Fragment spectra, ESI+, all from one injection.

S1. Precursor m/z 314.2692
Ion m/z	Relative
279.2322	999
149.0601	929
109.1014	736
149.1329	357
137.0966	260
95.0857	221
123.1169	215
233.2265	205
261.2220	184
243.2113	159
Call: The ion is C18H36NO3+. It comes off at 5.7 min.
Annotated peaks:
279.2322 C18H31O2+ (loss of H2O + NH3)
261.2220 C18H29O+ (loss of 2 H2O + NH3)
243.2113 C18H27+ (loss of H9NO3)
233.2265 C17H29+ (loss of CH7NO3)
149.1329 C11H17+ (loss of C7H19NO3)
137.0966 C9H13O+ (loss of C9H23NO2)
123.1169 C9H15+ (loss of C9H21NO3)
109.1014 C8H13+
95.0857 C7H11+

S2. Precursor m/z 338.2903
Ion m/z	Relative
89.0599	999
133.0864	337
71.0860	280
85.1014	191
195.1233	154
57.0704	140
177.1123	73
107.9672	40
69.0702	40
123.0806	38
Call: Likely formula C17H36O5 ([M+NH4]+, ion C17H40NO5+). Class: Organooxygen compounds. It comes off at 5.4 min.
Possible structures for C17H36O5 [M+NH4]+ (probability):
2-[2-[2-(2-nonoxyethoxy)ethoxy]ethoxy]ethanol, CCCCCCCCCOCCOCCOCCOCCO 0.29
2-[2-[2-[2-(7-methyloctoxy)ethoxy]ethoxy]ethoxy]ethanol, CC(C)CCCCCCOCCOCCOCCOCCO 0.18
2-[2-[2-[2-(6-methyloctoxy)ethoxy]ethoxy]ethoxy]ethanol, CCC(C)CCCCCOCCOCCOCCOCCO 0.09
something else 0.44
Annotated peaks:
195.1233 C8H19O5+ (loss of C9H21N)
85.1014 C6H13+
71.0860 C5H11+
69.0702 C5H9+
57.0704 C4H9+

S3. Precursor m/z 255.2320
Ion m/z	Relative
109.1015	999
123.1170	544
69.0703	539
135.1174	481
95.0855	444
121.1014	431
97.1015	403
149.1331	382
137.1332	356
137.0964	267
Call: Likely formula C16H30O2 ([M+H]+, ion C16H31O2+). It comes off at 5.7 min.
Annotated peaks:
137.1332 C10H17+ (loss of C6H14O2)
137.0964 C9H13O+ (loss of C7H18O)
135.1174 C10H15+ (loss of C6H16O2)
123.1170 C9H15+ (loss of C7H16O2)
121.1014 C9H13+ (loss of C7H18O2)
109.1015 C8H13+ (loss of C8H18O2)
97.1015 C7H13+ (loss of C9H18O2)
95.0855 C7H11+ (loss of C9H20O2)
69.0703 C5H9+ (loss of C11H22O2)

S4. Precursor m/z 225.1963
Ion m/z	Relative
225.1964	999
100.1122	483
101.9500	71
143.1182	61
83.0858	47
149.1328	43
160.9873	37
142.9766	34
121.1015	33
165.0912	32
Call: C13H24N2O, seen as [M+H]+; assigned to Dicyclohexylurea, O=C(NC1CCCCC1)NC1CCCCC1. Class: Organic carbonic acids and derivatives. It comes off at 4.4 min.
Possible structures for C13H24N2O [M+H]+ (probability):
Dicyclohexylurea, O=C(NC1CCCCC1)NC1CCCCC1 0.92
something else 0.08
Annotated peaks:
225.1964 precursor
149.1328 C11H17+ (loss of C2H8N2O)
143.1182 C7H15N2O+ from *NC(=O)NC1CCCCC1
121.1015 C9H13+ (loss of C4H12N2O)
100.1122 C6H14N+ from *NC1CCCCC1
83.0858 C6H11+ from *C1CCCCC1

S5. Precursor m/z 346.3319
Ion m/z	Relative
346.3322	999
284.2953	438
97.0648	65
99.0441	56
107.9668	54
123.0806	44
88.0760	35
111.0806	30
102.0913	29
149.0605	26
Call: Tentative composition C20H44NO3+. It comes off at 5.1 min.
Annotated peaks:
346.3322 precursor
284.2953 C18H38NO+ (loss of C2H6O2)
111.0806 C7H11O+
102.0913 C5H12NO+
99.0441 C5H7O2+
97.0648 C6H9O+
88.0760 C4H10NO+

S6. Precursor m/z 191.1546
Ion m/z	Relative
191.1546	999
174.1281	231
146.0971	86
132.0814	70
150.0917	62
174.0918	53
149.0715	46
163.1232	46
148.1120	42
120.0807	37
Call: The ion is C12H19N2+. It comes off at 2.9 min.
Annotated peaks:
191.1546 precursor
174.1281 C12H16N+ (loss of NH3)
163.1232 C10H15N2+ (loss of C2H4)
148.1120 C10H14N+ (loss of C2H5N)
146.0971 C10H12N+ (loss of C2H7N)
132.0814 C9H10N+ (loss of C3H9N)
120.0807 C8H10N+ (loss of C4H9N)

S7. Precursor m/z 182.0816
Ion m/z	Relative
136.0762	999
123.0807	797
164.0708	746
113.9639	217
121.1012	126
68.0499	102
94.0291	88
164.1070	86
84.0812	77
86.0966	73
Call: Likely formula C9H11NO3 ([M+H]+, ion C9H12NO3+). It comes off at 2.6 min.
Annotated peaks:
164.0708 C9H10NO2+ (loss of H2O)
136.0762 C8H10NO+ (loss of CH2O2)
94.0291 C5H4NO+ (loss of C4H8O2)
84.0812 C5H10N+ (loss of C4H2O3)
68.0499 C4H6N+ (loss of C5H6O3)

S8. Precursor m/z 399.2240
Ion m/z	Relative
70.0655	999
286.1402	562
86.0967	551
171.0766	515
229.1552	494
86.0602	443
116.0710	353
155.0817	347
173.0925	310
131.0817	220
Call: Likely formula C18H30N4O6 ([M+H]+, ion C18H31N4O6+). It comes off at 1.9 min.
Annotated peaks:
286.1402 C12H20N3O5+ (loss of C6H11NO)
229.1552 C11H21N2O3+ (loss of C7H10N2O3)
173.0925 C7H13N2O3+
171.0766 C7H11N2O3+
155.0817 C7H11N2O2+
131.0817 C5H11N2O2+
116.0710 C5H10NO2+
86.0967 C5H12N+
86.0602 C4H8NO+
70.0655 C4H8N+

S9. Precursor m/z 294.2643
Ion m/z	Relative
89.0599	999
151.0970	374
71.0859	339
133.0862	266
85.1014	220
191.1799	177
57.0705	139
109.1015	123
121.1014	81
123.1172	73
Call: Likely formula C15H32O4 ([M+NH4]+, ion C15H36NO4+). Class: Organooxygen compounds. It comes off at 5.4 min.
Possible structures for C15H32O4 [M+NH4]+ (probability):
2-[2-(2-nonoxyethoxy)ethoxy]ethanol, CCCCCCCCCOCCOCCOCCO 0.52
2-[2-[2-(7-methyloctoxy)ethoxy]ethoxy]ethanol, CC(C)CCCCCCOCCOCCOCCO 0.03
something else 0.45
Annotated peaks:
191.1799 C14H23+ (loss of CH13NO4)
151.0970 C6H15O4+ (loss of C9H21N)
123.1172 C9H15+ (loss of C6H21NO4)
121.1014 C9H13+ (loss of C6H23NO4)
109.1015 C8H13+ (loss of C7H23NO4)
85.1014 C6H13+
71.0859 C5H11+
57.0705 C4H9+

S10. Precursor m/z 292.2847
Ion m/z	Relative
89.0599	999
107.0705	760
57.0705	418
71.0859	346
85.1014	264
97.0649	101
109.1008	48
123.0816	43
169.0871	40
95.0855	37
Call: Likely formula C16H34O3 ([M+NH4]+, ion C16H38NO3+). Class: Organooxygen compounds. It comes off at 6.5 min.
Possible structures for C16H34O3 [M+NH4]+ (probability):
2-(2-dodecoxyethoxy)ethanol, CCCCCCCCCCCCOCCOCCO 0.10
something else 0.90
Annotated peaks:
109.1008 C8H13+ (loss of C8H25NO3)
107.0705 C4H11O3+ (loss of C12H27N)
97.0649 C6H9O+ (loss of C10H29NO2)
85.1014 C6H13+
71.0859 C5H11+
57.0705 C4H9+

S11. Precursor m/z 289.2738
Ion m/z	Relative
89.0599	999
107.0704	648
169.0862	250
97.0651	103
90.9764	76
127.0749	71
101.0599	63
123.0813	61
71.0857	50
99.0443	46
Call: Likely formula C17H36O3 ([M+H]+, ion C17H37O3+). Class: Organooxygen compounds. It comes off at 6.8 min.
Possible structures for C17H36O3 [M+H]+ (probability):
2-(2-tridecoxyethoxy)ethanol, CCCCCCCCCCCCCOCCOCCO 0.45
something else 0.55
Annotated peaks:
107.0704 C4H11O3+ (loss of C13H26)
101.0599 C5H9O2+ (loss of C12H28O)
97.0651 C6H9O+ (loss of C11H28O2)
71.0857 C5H11+

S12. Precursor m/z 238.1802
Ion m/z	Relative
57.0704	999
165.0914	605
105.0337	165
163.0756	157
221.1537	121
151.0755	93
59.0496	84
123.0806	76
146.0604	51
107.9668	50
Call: Likely formula C14H20O2 ([M+NH4]+, ion C14H24NO2+). It comes off at 5.6 min.
Possible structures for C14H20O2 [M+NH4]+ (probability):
CC(C)(C)C1=CC(=O)C(C(C)(C)C)=CC1=O 0.06
2,6-Di-tert-butyl-1,4-benzoquinone, CC(C)(C)C1=CC(=O)C=C(C(C)(C)C)C1=O 0.06
something else 0.88
Annotated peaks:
221.1537 C14H21O2+ (loss of NH3)
165.0914 C10H13O2+ (loss of C4H11N)
151.0755 C9H11O2+ (loss of C5H13N)
105.0337 C7H5O+ (loss of C7H19NO)
59.0496 C3H7O+ (loss of C11H17NO)
57.0704 C4H9+ (loss of C10H15NO2)

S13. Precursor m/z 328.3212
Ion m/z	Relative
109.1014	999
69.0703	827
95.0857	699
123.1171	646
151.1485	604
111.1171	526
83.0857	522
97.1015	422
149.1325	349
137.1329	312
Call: Likely formula C20H38O2 ([M+NH4]+, ion C20H42NO2+). It comes off at 6.9 min.
Annotated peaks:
151.1485 C11H19+ (loss of C9H23NO2)
149.1325 C11H17+ (loss of C9H25NO2)
137.1329 C10H17+ (loss of C10H25NO2)
123.1171 C9H15+
111.1171 C8H15+
109.1014 C8H13+
97.1015 C7H13+
95.0857 C7H11+
83.0857 C6H11+
69.0703 C5H9+

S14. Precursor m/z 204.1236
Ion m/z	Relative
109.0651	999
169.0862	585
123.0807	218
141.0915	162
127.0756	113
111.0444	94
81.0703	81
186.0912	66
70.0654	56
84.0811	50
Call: No confident match or formula. It comes off at 1.6 min.

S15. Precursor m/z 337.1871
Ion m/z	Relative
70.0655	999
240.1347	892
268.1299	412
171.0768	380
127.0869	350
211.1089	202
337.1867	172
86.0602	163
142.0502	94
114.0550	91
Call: Likely formula C16H24N4O4 ([M+H]+, ion C16H25N4O4+). Class: Carboxylic acids and derivatives. It comes off at 0.7 min.
Annotated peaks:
337.1867 precursor
268.1299 C12H18N3O4+ (loss of C4H7N)
240.1347 C11H18N3O3+ (loss of C5H7NO)
211.1089 C10H15N2O3+ (loss of C6H10N2O)
171.0768 C7H11N2O3+ (loss of C9H14N2O)
142.0502 C6H8NO3+ (loss of C10H17N3O)
127.0869 C6H11N2O+
114.0550 C5H8NO2+
86.0602 C4H8NO+
70.0655 C4H8N+

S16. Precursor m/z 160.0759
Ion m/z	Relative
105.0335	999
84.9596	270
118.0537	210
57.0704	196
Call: The ion is C10H10NO+. It comes off at 2.9 min.
Annotated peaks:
105.0335 C7H5O+ (loss of C3H5N)

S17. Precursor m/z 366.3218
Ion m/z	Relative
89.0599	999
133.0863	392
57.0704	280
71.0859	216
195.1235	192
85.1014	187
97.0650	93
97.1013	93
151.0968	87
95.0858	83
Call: Likely formula C19H40O5 ([M+NH4]+, ion C19H44NO5+). Class: Organooxygen compounds. It comes off at 6.2 min.
Possible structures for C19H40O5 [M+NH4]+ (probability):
2-[2-[2-(2-undecoxyethoxy)ethoxy]ethoxy]ethanol, CCCCCCCCCCCOCCOCCOCCOCCO 0.50
2-[2-[2-[2-(9-methyldecoxy)ethoxy]ethoxy]ethoxy]ethanol, CC(C)CCCCCCCCOCCOCCOCCOCCO 0.04
something else 0.46
Annotated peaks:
195.1235 C8H19O5+ (loss of C11H25N)
151.0968 C6H15O4+
97.1013 C7H13+
97.0650 C6H9O+
95.0858 C7H11+
85.1014 C6H13+
71.0859 C5H11+
57.0704 C4H9+

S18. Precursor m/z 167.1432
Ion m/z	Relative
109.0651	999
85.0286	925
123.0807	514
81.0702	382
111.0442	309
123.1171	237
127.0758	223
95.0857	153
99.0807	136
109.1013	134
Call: Likely formula C11H18O ([M+H]+, ion C11H19O+). It comes off at 4.0 min.
Possible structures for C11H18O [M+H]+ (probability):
2,6,6-Trimethyl-1-cyclohexene-1-acetaldehyde, CC1=C(CC=O)C(C)(C)CCC1 0.13
2-(4-methylcyclohex-3-en-1-yl)but-3-en-2-ol, C=CC(C)(O)C1CC=C(C)CC1 0.09
something else 0.78
Annotated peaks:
123.1171 C9H15+ (loss of C2H4O)
109.1013 C8H13+ (loss of C3H6O)
109.0651 C7H9O+ (loss of C4H10)
99.0807 C6H11O+ (loss of C5H8)
95.0857 C7H11+ (loss of C4H8O)
81.0702 C6H9+ (loss of C5H10O)

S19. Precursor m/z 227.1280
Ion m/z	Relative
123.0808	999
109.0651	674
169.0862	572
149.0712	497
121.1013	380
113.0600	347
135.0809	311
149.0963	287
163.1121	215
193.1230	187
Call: Unassigned. It comes off at 3.4 min.

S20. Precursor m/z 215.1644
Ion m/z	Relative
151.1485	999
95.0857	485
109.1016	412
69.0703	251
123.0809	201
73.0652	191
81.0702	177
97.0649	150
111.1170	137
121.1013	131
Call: Likely formula C12H22O3 ([M+H]+, ion C12H23O3+). It comes off at 4.1 min.
Annotated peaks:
151.1485 C11H19+ (loss of CH2O2 + H2O)
121.1013 C9H13+ (loss of C3H10O3)
111.1170 C8H15+ (loss of C4H8O3)
109.1016 C8H13+ (loss of C4H10O3)
97.0649 C6H9O+ (loss of C6H14O2)
95.0857 C7H11+ (loss of C5H12O3)
81.0702 C6H9+ (loss of C6H14O3)
73.0652 C4H9O+ (loss of C8H14O2)
69.0703 C5H9+ (loss of C7H14O3)

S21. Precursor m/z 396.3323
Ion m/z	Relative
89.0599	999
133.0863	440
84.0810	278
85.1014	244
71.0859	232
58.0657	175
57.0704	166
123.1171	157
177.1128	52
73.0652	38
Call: The ion is C20H46NO6+. Class: Organooxygen compounds. It comes off at 5.8 min.
Annotated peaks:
177.1128 C8H17O4+
133.0863 C6H13O3+
123.1171 C9H15+
89.0599 C4H9O2+
85.1014 C6H13+
71.0859 C5H11+
57.0704 C4H9+

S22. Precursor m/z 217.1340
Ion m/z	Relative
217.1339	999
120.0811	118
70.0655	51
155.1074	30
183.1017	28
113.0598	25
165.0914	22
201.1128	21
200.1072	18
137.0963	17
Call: Tentative composition C13H17N2O+. It comes off at 2.4 min.
Annotated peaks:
217.1339 precursor
200.1072 C13H14NO+ (loss of NH3)
137.0963 C9H13O+ (loss of C4H4N2)
120.0811 C8H10N+ (loss of C5H7NO)
70.0655 C4H8N+ (loss of C9H9NO)

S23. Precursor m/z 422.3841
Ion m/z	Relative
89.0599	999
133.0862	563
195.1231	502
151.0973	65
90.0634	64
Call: Likely formula C23H48O5 ([M+NH4]+, ion C23H52NO5+). It comes off at 6.8 min.
Possible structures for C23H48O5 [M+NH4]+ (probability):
2-[2-[2-(2-pentadecoxyethoxy)ethoxy]ethoxy]ethanol, CCCCCCCCCCCCCCCOCCOCCOCCOCCO 0.48
something else 0.52
Annotated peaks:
195.1231 C8H19O5+
151.0973 C6H15O4+

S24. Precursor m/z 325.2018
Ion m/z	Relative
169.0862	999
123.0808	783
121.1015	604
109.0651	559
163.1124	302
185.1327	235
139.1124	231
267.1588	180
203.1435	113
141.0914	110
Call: The ion is C18H29O5+. It comes off at 4.5 min.
Annotated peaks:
267.1588 C15H23O4+ (loss of C3H6O)
203.1435 C14H19O+ (loss of C4H10O4)
169.0862 C9H13O3+ (loss of C9H16O2)
163.1124 C11H15O+ (loss of C7H14O4)
141.0914 C8H13O2+ (loss of C10H16O3)
139.1124 C9H15O+ (loss of C9H14O4)
121.1015 C9H13+
109.0651 C7H9O+

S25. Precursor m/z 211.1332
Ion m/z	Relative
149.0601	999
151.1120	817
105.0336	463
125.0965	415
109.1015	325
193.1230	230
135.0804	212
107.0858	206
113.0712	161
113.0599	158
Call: Unassigned. It comes off at 3.3 min.

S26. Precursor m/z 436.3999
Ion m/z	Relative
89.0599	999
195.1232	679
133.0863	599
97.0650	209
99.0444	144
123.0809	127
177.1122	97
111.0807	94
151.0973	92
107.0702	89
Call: Likely formula C24H50O5 ([M+NH4]+, ion C24H54NO5+). It comes off at 7.1 min.
Possible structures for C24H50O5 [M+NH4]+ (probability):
2-[2-[2-(2-hexadecoxyethoxy)ethoxy]ethoxy]ethanol, CCCCCCCCCCCCCCCCOCCOCCOCCOCCO 0.51
something else 0.49
Annotated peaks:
195.1232 C8H19O5+
151.0973 C6H15O4+
111.0807 C7H11O+
107.0702 C4H11O3+
99.0444 C5H7O2+
97.0650 C6H9O+

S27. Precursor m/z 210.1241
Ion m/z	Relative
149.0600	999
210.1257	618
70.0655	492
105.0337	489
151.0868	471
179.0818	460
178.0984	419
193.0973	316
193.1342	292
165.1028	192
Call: Not annotated. It comes off at 1.0 min.

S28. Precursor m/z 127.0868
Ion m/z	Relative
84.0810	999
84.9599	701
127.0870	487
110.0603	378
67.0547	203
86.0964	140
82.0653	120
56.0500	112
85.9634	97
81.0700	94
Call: The ion is C6H11N2O+. It comes off at 1.2 min.
Annotated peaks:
127.0870 precursor
110.0603 C6H8NO+ (loss of NH3)
84.0810 C5H10N+ (loss of HNCO)
82.0653 C5H8N+ (loss of CH3NO)
67.0547 C5H7+ (loss of CH4N2O)
56.0500 C3H6N+ (loss of C3H5NO)

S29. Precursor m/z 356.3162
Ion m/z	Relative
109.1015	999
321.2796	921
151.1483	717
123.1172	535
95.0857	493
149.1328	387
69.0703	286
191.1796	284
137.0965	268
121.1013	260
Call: Likely formula C21H38O3 ([M+NH4]+, ion C21H42NO3+). It comes off at 6.5 min.
Annotated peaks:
321.2796 C21H37O2+ (loss of H2O + NH3)
191.1796 C14H23+ (loss of C7H19NO3)
151.1483 C11H19+
149.1328 C11H17+
137.0965 C9H13O+
123.1172 C9H15+
121.1013 C9H13+
109.1015 C8H13+
95.0857 C7H11+
69.0703 C5H9+

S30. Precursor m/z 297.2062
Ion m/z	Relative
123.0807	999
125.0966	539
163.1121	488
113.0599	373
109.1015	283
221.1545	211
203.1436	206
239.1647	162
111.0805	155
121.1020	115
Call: Tentative composition C17H29O4+. It comes off at 4.8 min.
Annotated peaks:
239.1647 C14H23O3+ (loss of C3H6O)
221.1545 C14H21O2+ (loss of C3H8O2)
203.1436 C14H19O+ (loss of C3H10O3)
163.1121 C11H15O+ (loss of C6H14O3)
125.0966 C8H13O+ (loss of C9H16O3)
121.1020 C9H13+ (loss of C8H16O4)
113.0599 C6H9O2+ (loss of C11H20O2)
111.0805 C7H11O+ (loss of C10H18O3)
109.1015 C8H13+ (loss of C9H16O4)

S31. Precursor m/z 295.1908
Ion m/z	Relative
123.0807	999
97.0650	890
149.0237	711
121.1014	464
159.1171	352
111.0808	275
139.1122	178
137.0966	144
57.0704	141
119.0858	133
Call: The ion is C17H27O4+. It comes off at 4.8 min.
Annotated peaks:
159.1171 C12H15+ (loss of C5H12O4)
149.0237 C8H5O3+ (loss of C9H22O)
139.1122 C9H15O+ (loss of C8H12O3)
137.0966 C9H13O+ (loss of C8H14O3)
121.1014 C9H13+ (loss of C8H14O4)
119.0858 C9H11+ (loss of C8H16O4)
111.0808 C7H11O+ (loss of C10H16O3)
97.0650 C6H9O+ (loss of C11H18O3)
57.0704 C4H9+

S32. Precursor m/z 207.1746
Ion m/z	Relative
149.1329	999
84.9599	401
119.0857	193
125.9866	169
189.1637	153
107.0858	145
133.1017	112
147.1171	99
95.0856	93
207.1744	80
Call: The ion is C14H23O+. It comes off at 4.0 min.
Possible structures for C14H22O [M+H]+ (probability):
alpha-Irone, CC(=O)C=CC1C(C)=CCC(C)C1(C)C 0.16
C=C1CCCC2(C)CCC(CC(C)=O)C12 0.04
something else 0.80
Annotated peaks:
207.1744 precursor
189.1637 C14H21+ (loss of H2O)
149.1329 C11H17+ (loss of C3H6O)
147.1171 C11H15+ (loss of C3H8O)
133.1017 C10H13+ (loss of C4H10O)
119.0857 C9H11+ (loss of C5H12O)
107.0858 C8H11+ (loss of C6H12O)
95.0856 C7H11+ (loss of C7H12O)

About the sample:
Sample origin: Homo sapiens
MS platform: Q Exactive
Sample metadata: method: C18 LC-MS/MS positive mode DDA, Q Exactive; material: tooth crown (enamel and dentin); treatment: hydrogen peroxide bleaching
Data set: phase 3 300 human teeth samples
